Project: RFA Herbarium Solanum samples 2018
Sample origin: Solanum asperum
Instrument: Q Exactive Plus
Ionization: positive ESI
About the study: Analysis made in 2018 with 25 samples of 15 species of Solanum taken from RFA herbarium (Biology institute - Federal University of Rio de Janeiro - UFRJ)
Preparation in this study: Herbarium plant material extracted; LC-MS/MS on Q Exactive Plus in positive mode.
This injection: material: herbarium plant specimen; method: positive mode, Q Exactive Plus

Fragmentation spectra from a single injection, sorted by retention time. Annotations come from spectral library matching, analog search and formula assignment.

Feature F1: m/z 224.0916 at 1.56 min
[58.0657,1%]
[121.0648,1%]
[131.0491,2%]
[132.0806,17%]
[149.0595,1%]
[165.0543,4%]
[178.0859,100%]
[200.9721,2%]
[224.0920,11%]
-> Likely formula C11H13NO4 ([M+H]+, ion C11H14NO4+). Class: Carboxylic acids and derivatives.
Assigned peaks: 224.0920 = C11H14NO4+ precursor; 178.0859 = C10H12NO2+; 132.0806 = C9H10N+
Ranked candidates for C11H13NO4 [M+H]+: 2-(carboxymethylamino)-3-phenylpropanoic acid, O=C(O)CNC(Cc1ccccc1)C(=O)O (0.35); none of these (0.65)

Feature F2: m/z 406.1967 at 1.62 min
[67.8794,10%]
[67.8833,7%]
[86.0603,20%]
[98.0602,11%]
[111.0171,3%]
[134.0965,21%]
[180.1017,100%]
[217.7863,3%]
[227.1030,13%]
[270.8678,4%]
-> Likely formula C20H27N3O6 ([M+H]+, ion C20H28N3O6+).
Assigned peaks: 227.1030 = C10H15N2O4+; 180.1017 = C10H14NO2+; 134.0965 = C9H12N+; 98.0602 = C5H8NO+; 86.0603 = C4H8NO+

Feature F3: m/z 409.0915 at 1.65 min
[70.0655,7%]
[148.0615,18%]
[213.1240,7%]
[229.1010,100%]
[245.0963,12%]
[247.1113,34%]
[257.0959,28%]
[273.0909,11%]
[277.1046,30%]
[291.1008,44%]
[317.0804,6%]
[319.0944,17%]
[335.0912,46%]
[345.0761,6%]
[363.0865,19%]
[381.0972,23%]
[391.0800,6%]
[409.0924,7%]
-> Composition C22H17O8+; not identified further.
Assigned peaks: 409.0924 = C22H17O8+ precursor; 391.0800 = C22H15O7+; 381.0972 = C21H17O7+; 363.0865 = C21H15O6+; 345.0761 = C21H13O5+; 335.0912 = C20H15O5+; 317.0804 = C20H13O4+; 291.1008 = C19H15O3+; 273.0909 = C19H13O2+; 257.0959 = C19H13O+; 247.1113 = C18H15O+; 245.0963 = C18H13O+; 229.1010 = C18H13+

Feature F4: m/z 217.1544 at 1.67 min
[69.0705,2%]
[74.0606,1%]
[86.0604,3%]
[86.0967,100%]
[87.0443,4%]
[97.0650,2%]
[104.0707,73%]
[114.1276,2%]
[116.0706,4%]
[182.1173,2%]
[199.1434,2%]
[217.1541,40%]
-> Likely formula C10H20N2O3 ([M+H]+, ion C10H21N2O3+). Class: Carboxylic acids and derivatives.
Assigned peaks: 217.1541 = C10H21N2O3+ precursor; 104.0707 = C4H10NO2+; 87.0443 = C4H7O2+; 86.0967 = C5H12N+

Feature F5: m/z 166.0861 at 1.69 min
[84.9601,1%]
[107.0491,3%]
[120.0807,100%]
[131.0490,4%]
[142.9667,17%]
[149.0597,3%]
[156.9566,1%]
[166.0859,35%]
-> Composition C9H12NO2+; not identified further. Class: Carboxylic acids and derivatives.
Assigned peaks: 166.0859 = C9H12NO2+ precursor; 120.0807 = C8H10N+

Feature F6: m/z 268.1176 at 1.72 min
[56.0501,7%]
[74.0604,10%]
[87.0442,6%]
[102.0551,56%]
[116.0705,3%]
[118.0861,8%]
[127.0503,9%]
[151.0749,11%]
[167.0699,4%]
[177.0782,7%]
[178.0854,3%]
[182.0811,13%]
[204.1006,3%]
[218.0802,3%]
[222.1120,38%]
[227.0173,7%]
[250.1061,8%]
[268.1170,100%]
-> Likely formula C13H17NO5 ([M+H]+, ion C13H18NO5+).
Assigned peaks: 268.1170 = C13H18NO5+ precursor; 222.1120 = C12H16NO3+; 218.0802 = C12H12NO3+; 182.0811 = C9H12NO3+; 178.0854 = C10H12NO2+; 177.0782 = C10H11NO2+•; 167.0699 = C9H11O3+; 151.0749 = C9H11O2+; 118.0861 = C5H12NO2+; 116.0705 = C5H10NO2+; 102.0551 = C4H8NO2+; 87.0442 = C4H7O2+; 74.0604 = C3H8NO+; 56.0501 = C3H6N+

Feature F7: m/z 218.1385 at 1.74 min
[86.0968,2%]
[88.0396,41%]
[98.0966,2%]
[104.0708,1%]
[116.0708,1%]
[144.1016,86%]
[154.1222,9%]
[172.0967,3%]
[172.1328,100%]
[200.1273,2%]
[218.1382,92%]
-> Composition C10H20NO4+; not identified further. Class: Carboxylic acids and derivatives.
Assigned peaks: 218.1382 = C10H20NO4+ precursor; 172.1328 = C9H18NO2+; 154.1222 = C9H16NO+; 144.1016 = C7H14NO2+; 88.0396 = C3H6NO2+

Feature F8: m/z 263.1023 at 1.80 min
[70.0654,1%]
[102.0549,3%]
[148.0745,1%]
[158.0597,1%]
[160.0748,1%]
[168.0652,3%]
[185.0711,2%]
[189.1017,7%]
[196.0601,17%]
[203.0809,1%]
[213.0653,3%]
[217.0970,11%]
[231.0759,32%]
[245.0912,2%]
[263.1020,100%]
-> Likely formula C13H14N2O4 ([M+H]+, ion C13H15N2O4+).
Assigned peaks: 263.1020 = C13H15N2O4+ precursor; 245.0912 = C13H13N2O3+; 231.0759 = C12H11N2O3+; 217.0970 = C12H13N2O2+; 213.0653 = C12H9N2O2+; 203.0809 = C11H11N2O2+; 196.0601 = C9H10NO4+; 189.1017 = C11H13N2O+; 185.0711 = C11H9N2O+; 168.0652 = C8H10NO3+; 158.0597 = C10H8NO+; 102.0549 = C4H8NO2+

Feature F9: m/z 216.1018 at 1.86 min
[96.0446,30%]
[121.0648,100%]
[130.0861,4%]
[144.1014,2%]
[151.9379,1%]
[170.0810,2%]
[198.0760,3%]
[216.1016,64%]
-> Likely formula C13H13NO2 ([M+H]+, ion C13H14NO2+).
Assigned peaks: 216.1016 = C13H14NO2+ precursor; 121.0648 = C8H9O+; 96.0446 = C5H6NO+
Ranked candidates for C13H14NO2 [M]+: Oc1ccc(CC[n+]2cccc(O)c2)cc1 (in silico) (0.19); none of these (0.81)

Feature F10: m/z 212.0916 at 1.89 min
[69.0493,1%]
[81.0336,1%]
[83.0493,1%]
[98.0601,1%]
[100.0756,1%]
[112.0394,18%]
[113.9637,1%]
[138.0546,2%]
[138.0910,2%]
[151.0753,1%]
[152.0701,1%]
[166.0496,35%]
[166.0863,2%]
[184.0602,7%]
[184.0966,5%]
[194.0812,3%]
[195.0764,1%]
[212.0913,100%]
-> Composition C10H14NO4+; not identified further.
Assigned peaks: 212.0913 = C10H14NO4+ precursor; 194.0812 = C10H12NO3+; 184.0966 = C9H14NO3+; 184.0602 = C8H10NO4+; 166.0863 = C9H12NO2+; 166.0496 = C8H8NO3+; 138.0910 = C8H12NO+; 138.0546 = C7H8NO2+; 112.0394 = C5H6NO2+

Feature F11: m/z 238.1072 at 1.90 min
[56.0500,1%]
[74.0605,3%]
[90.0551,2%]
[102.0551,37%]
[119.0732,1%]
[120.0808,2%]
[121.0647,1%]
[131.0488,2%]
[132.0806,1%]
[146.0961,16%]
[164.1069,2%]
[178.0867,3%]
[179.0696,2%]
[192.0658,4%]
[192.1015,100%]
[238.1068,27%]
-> Likely formula C12H15NO4 ([M+H]+, ion C12H16NO4+). Class: Carboxylic acids and derivatives.
Assigned peaks: 238.1068 = C12H16NO4+ precursor; 192.1015 = C11H14NO2+; 192.0658 = C10H10NO3+; 146.0961 = C10H12N+; 102.0551 = C4H8NO2+
Ranked candidates for C12H15NO4 [M+H]+: 1-carboxyethylphenylalanine, CC(NC(Cc1ccccc1)C(=O)O)C(=O)O (0.30); none of these (0.70)

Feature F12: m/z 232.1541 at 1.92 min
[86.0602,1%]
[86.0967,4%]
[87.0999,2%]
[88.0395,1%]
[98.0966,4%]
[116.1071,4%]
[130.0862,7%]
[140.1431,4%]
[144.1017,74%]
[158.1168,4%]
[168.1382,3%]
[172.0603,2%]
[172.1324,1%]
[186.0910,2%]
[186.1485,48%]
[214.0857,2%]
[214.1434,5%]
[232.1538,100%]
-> Composition C11H22NO4+; not identified further. Class: Carboxylic acids and derivatives.
Assigned peaks: 232.1538 = C11H22NO4+ precursor; 214.1434 = C11H20NO3+; 186.1485 = C10H20NO2+; 168.1382 = C10H18NO+; 158.1168 = C8H16NO2+; 144.1017 = C7H14NO2+; 140.1431 = C9H18N+; 130.0862 = C6H12NO2+; 116.1071 = C6H14NO+; 98.0966 = C6H12N+; 86.0967 = C5H12N+

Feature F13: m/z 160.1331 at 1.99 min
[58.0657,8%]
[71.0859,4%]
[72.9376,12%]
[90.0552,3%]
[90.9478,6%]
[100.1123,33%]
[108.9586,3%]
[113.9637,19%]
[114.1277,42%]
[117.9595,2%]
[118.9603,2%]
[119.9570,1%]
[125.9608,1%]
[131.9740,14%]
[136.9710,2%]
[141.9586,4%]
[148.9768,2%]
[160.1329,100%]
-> Composition C8H18NO2+; not identified further. Class: Carboxylic acids and derivatives.
Assigned peaks: 160.1329 = C8H18NO2+ precursor; 114.1277 = C7H16N+; 100.1123 = C6H14N+; 90.0552 = C3H8NO2+; 71.0859 = C5H11+; 58.0657 = C3H8N+

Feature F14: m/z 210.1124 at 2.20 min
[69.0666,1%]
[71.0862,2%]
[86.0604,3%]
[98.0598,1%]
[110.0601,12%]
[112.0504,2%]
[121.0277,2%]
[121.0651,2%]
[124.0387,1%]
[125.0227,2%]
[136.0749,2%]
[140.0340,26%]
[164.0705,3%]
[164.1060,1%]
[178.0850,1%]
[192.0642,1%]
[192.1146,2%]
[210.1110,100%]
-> Likely formula C11H15NO3 ([M+H]+, ion C11H16NO3+). Class: Pyridines and derivatives.
Assigned peaks: 210.1110 = C11H16NO3+ precursor; 164.1060 = C10H14NO+; 164.0705 = C9H10NO2+; 140.0340 = C6H6NO3+; 136.0749 = C8H10NO+; 125.0227 = C6H5O3+; 121.0651 = C8H9O+; 121.0277 = C7H5O2+; 110.0601 = C6H8NO+; 98.0598 = C5H8NO+; 86.0604 = C4H8NO+; 71.0862 = C5H11+
Ranked candidates for C11H15NO3 [M+H]+: CC(C)CCOC(=O)c1cccnc1O (in silico) (0.14); CCC(C)COC(=O)c1cccnc1O (in silico) (0.04); CC(C)C(C)OC(=O)c1cccnc1O (in silico) (0.03); none of these (0.79)

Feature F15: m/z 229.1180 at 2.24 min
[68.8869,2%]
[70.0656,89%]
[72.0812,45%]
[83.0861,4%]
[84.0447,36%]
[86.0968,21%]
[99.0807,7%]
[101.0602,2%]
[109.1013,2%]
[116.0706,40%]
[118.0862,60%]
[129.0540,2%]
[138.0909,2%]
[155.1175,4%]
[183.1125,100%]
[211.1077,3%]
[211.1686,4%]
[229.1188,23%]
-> Composition C10H17N2O4+; not identified further. Class: Carboxylic acids and derivatives.
Assigned peaks: 229.1188 = C10H17N2O4+ precursor; 183.1125 = C9H15N2O2+; 155.1175 = C8H15N2O+; 118.0862 = C5H12NO2+; 116.0706 = C5H10NO2+; 99.0807 = C6H11O+; 86.0968 = C5H12N+; 84.0447 = C4H6NO+; 83.0861 = C6H11+; 72.0812 = C4H10N+; 70.0656 = C4H8N+
Ranked candidates for C10H16N2O4 [M+H]+: Pyroglutamylvaline, CC(C)C(NC(=O)C1CCC(=O)N1)C(=O)O (0.29); 3-(3,6-dioxo-5-propan-2-ylpiperazin-2-yl)propanoic acid, CC(C)C1NC(=O)C(CCC(=O)O)NC1=O (0.07); none of these (0.64)

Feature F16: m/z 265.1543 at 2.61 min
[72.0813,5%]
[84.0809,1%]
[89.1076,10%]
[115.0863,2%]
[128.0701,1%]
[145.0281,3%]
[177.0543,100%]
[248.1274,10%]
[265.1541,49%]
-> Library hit: Feruloylputrescine; C14H20N2O3; [M+H]+; COc1cc(C=CC(=O)NCCCCN)ccc1O. Belongs to Cinnamic acids and derivatives.
Assigned peaks: 265.1541 = C14H21N2O3+ precursor; 248.1274 = C14H18NO3+; 177.0543 = C10H9O3+ feruloyl acylium; 145.0281 = C9H5O2+; 115.0863 = C5H11N2O+; 89.1076 = C4H13N2+; 72.0813 = C4H10N+

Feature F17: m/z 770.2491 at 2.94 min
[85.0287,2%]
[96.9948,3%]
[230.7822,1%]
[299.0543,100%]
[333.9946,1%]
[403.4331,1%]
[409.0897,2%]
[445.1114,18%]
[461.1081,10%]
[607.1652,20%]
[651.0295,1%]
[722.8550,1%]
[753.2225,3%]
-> Likely formula C34H40O19 ([M+NH4]+, ion C34H44NO19+).
Assigned peaks: 607.1652 = C28H31O15+; 461.1081 = C22H21O11+; 445.1114 = C22H21O10+; 299.0543 = C16H11O6+

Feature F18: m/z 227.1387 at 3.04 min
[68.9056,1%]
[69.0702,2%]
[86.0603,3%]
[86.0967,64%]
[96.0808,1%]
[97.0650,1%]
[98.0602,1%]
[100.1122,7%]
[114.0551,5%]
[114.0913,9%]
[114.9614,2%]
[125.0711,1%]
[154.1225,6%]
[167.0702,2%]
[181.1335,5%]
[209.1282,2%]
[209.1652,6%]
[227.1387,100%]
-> Likely formula C11H18N2O3 ([M+H]+, ion C11H19N2O3+). Class: Carboxylic acids and derivatives.
Assigned peaks: 227.1387 = C11H19N2O3+ precursor; 181.1335 = C10H17N2O+; 154.1225 = C9H16NO+; 114.0913 = C6H12NO+; 114.0551 = C5H8NO2+; 100.1122 = C6H14N+; 86.0967 = C5H12N+; 86.0603 = C4H8NO+
Ranked candidates for C11H18N2O3 [M+H]+: cyclo(L-Leu-L-4-Hyp), CC(C)CC1NC(=O)C2CC(O)CN2C1=O (0.15); CC(C)CC1NC(=O)C2C(O)CCN2C1=O (0.11); CCC(C)C1NC(=O)C2CC(O)CN2C1=O (0.06); CCC(C)C1NC(=O)C2C(O)CCN2C1=O (0.04); CC(C)CC1N=C(O)C2CCC(O)N2C1=O (0.03); none of these (0.61)

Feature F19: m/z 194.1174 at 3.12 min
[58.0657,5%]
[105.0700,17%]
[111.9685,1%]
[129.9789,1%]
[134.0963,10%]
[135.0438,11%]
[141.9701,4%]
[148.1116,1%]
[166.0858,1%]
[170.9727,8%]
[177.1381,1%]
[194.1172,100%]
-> Likely formula C11H15NO2 ([M+H]+, ion C11H16NO2+).
Assigned peaks: 194.1172 = C11H16NO2+ precursor; 148.1116 = C10H14N+; 135.0438 = C8H7O2+; 134.0963 = C9H12N+; 105.0700 = C8H9+; 58.0657 = C3H8N+
Ranked candidates for C11H15NO2 [M+H]+: 3-(2-phenylethylamino)propanoic acid, O=C(O)CCNCCc1ccccc1 (0.34); none of these (0.66)

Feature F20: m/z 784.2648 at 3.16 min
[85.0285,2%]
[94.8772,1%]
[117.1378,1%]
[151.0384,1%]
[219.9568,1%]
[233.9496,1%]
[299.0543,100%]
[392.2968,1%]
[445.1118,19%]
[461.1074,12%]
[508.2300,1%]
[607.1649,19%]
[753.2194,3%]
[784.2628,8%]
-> Unknown.

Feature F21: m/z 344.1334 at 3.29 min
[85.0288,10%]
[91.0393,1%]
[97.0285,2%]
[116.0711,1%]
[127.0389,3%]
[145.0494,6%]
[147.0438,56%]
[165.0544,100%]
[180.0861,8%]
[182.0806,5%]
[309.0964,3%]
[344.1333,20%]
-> Likely formula C15H18O8 ([M+NH4]+, ion C15H22NO8+). Class: Organooxygen compounds.
Assigned peaks: 344.1333 = C15H22NO8+ precursor; 182.0806 = C9H12NO3+; 180.0861 = C6H14NO5+; 165.0544 = C9H9O3+; 147.0438 = C9H7O2+; 145.0494 = C6H9O4+; 85.0288 = C4H5O2+
Ranked candidates for C15H18O8 [M+NH4]+: O=C(O)C=Cc1ccc(OC2OC(CO)C(O)C(O)C2O)cc1 (0.30); Coumaroyl Hexoside, O=C(C=Cc1ccc(O)cc1)OC1OC(CO)C(O)C(O)C1O (0.08); O=C(O)C=Cc1ccccc1OC1OC(CO)C(O)C(O)C1O (0.05); none of these (0.57)

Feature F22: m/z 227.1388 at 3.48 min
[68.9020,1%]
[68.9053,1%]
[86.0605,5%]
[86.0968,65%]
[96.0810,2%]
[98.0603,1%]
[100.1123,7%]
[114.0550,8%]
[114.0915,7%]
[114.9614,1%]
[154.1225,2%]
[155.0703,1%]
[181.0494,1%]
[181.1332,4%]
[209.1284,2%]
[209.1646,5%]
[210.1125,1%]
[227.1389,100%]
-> Likely formula C11H18N2O3 ([M+H]+, ion C11H19N2O3+). Class: Carboxylic acids and derivatives.
Assigned peaks: 227.1389 = C11H19N2O3+ precursor; 181.1332 = C10H17N2O+; 114.0915 = C6H12NO+; 114.0550 = C5H8NO2+; 100.1123 = C6H14N+; 86.0968 = C5H12N+; 86.0605 = C4H8NO+
Ranked candidates for C11H18N2O3 [M+H]+: cyclo(L-Leu-L-4-Hyp), CC(C)CC1NC(=O)C2CC(O)CN2C1=O (0.15); CC(C)CC1NC(=O)C2C(O)CCN2C1=O (0.11); CCC(C)C1NC(=O)C2CC(O)CN2C1=O (0.06); CCC(C)C1NC(=O)C2C(O)CCN2C1=O (0.04); CC(C)CC1N=C(O)C2CCC(O)N2C1=O (0.03); none of these (0.61)

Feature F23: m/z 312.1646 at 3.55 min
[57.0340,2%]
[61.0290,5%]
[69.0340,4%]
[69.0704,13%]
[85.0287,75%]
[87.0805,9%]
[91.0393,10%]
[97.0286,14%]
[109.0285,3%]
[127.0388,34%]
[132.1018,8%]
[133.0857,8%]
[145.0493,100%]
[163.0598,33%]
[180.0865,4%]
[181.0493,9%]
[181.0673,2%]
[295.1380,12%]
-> Likely formula C12H22O8 ([M+NH4]+, ion C12H26NO8+).
Assigned peaks: 295.1380 = C12H23O8+; 181.0493 = C9H9O4+; 163.0598 = C6H11O5+; 145.0493 = C6H9O4+; 133.0857 = C6H13O3+; 127.0388 = C6H7O3+; 97.0286 = C5H5O2+; 91.0393 = C3H7O3+; 87.0805 = C5H11O+; 85.0287 = C4H5O2+; 69.0704 = C5H9+; 61.0290 = C2H5O2+

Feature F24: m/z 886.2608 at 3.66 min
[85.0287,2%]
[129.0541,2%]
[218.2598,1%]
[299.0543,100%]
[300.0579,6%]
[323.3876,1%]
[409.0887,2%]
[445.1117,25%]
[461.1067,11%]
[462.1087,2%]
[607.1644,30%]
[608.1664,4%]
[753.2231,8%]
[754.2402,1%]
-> Unassigned.

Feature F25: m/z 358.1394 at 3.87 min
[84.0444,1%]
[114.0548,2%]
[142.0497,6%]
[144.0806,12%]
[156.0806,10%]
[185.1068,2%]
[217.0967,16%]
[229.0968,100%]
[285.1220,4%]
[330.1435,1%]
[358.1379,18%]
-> Likely formula C18H19N3O5 ([M+H]+, ion C18H20N3O5+).
Assigned peaks: 358.1379 = C18H20N3O5+ precursor; 229.0968 = C13H13N2O2+; 217.0967 = C12H13N2O2+; 156.0806 = C11H10N+; 144.0806 = C10H10N+; 142.0497 = C6H8NO3+

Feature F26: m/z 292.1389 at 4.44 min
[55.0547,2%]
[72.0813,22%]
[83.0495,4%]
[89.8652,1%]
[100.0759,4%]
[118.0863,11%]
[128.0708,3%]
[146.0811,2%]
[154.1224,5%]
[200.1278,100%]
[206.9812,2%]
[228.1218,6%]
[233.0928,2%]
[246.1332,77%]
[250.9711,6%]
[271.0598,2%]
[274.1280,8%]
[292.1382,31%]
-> Likely formula C12H21NO7 ([M+H]+, ion C12H22NO7+). Class: Carboxylic acids and derivatives.
Assigned peaks: 292.1382 = C12H22NO7+ precursor; 274.1280 = C12H20NO6+; 246.1332 = C11H20NO5+; 200.1278 = C10H18NO3+; 154.1224 = C9H16NO+; 118.0863 = C5H12NO2+; 100.0759 = C5H10NO+; 83.0495 = C5H7O+; 72.0813 = C4H10N+

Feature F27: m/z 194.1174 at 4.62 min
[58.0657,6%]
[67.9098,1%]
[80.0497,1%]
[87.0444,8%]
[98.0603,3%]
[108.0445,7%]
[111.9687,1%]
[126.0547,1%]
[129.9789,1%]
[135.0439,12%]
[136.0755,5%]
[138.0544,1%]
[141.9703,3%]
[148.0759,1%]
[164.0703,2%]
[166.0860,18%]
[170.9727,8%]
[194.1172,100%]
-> Composition C11H16NO2+; not identified further.
Assigned peaks: 194.1172 = C11H16NO2+ precursor; 166.0860 = C9H12NO2+; 164.0703 = C9H10NO2+; 148.0759 = C9H10NO+; 138.0544 = C7H8NO2+; 136.0755 = C8H10NO+; 135.0439 = C8H7O2+; 126.0547 = C6H8NO2+; 108.0445 = C6H6NO+; 98.0603 = C5H8NO+; 87.0444 = C4H7O2+; 80.0497 = C5H6N+; 58.0657 = C3H8N+

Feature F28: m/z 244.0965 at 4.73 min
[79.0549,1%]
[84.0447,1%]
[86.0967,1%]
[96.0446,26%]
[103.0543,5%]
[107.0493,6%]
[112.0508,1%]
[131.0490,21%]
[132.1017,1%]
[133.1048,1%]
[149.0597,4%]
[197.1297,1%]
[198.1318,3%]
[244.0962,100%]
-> Composition C14H14NO3+; not identified further. Class: Phenylpropanoic acids.
Assigned peaks: 244.0962 = C14H14NO3+ precursor; 149.0597 = C9H9O2+; 131.0490 = C9H7O+; 107.0493 = C7H7O+; 103.0543 = C8H7+; 96.0446 = C5H6NO+
Ranked candidates for C14H14NO3 [M]+: 2-(3-hydroxypyridin-1-ium-1-yl)-3-phenylpropanoate, O=C(O)C(Cc1ccccc1)[n+]1cccc(O)c1 (0.30); none of these (0.70)

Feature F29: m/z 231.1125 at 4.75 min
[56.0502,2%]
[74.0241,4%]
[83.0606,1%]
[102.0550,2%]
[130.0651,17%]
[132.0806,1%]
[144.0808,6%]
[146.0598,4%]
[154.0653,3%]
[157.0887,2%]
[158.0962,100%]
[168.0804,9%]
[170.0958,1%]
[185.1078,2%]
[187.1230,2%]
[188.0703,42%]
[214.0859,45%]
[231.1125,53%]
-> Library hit: Tetrahydroharman-3-carboxylic acid; C13H14N2O2; [M+H]+; CC1NC(C(=O)O)Cc2c1[nH]c1ccccc21. Compound class: Alkaloids and derivatives / Harmala alkaloids.
Assigned peaks: 231.1125 = C13H15N2O2+ precursor; 214.0859 = C13H12NO2+; 188.0703 = C11H10NO2+; 187.1230 = C12H15N2+; 185.1078 = C12H13N2+; 170.0958 = C12H12N+; 168.0804 = C12H10N+; 158.0962 = C11H12N+; 154.0653 = C11H8N+; 146.0598 = C9H8NO+; 144.0808 = C10H10N+; 132.0806 = C9H10N+; 130.0651 = C9H8N+ indolylmethyl (quinolinium); 102.0550 = C4H8NO2+; 74.0241 = C2H4NO2+; 56.0502 = C3H6N+
